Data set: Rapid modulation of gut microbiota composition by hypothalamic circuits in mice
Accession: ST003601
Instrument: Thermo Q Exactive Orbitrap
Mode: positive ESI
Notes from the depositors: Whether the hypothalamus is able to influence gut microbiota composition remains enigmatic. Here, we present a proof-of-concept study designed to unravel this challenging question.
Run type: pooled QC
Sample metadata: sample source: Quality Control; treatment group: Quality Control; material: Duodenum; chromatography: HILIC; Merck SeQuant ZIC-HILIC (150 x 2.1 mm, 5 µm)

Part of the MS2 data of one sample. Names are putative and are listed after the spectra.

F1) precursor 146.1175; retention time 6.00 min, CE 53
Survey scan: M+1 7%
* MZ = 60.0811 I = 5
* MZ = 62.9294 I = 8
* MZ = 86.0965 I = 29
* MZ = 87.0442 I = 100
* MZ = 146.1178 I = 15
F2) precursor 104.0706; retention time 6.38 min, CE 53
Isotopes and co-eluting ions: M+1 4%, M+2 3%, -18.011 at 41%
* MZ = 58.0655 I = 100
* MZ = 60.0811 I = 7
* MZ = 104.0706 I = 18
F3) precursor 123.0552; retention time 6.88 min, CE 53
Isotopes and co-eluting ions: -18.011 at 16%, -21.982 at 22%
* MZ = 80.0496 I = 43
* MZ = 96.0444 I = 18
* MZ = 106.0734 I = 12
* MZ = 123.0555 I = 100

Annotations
F1 (146.1175): Ion formula C7H16NO2+; adduct and structure open.
F2 (104.0706): Ion formula C4H10NO2+; adduct and structure open. Class: Carboxylic acids and derivatives.
Possible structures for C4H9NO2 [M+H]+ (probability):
  Dimethylglycine, CN(C)CC(=O)O, p=7%
  N-Ethylglycine, CCNCC(=O)O, p=6%
  2-aminobutyric acid, CCC(N)C(=O)O, p=5%
  3-amino-1-hydroxybutan-2-one, CC(N)C(=O)CO, p=4%
  2-(dimethylamino)-2-hydroxyacetaldehyde, CN(C)C(O)C=O, p=3%
  other, p=75%
F3 (123.0552): Ion C6H7N2O+, likely [M+H]+ of C6H6N2O; structure open.
Possible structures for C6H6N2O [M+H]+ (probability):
  Nicotinamide, NC(=O)c1cccnc1, p=48%
  Isonicotinamide, NC(=O)c1ccncc1, p=19%
  other, p=33%
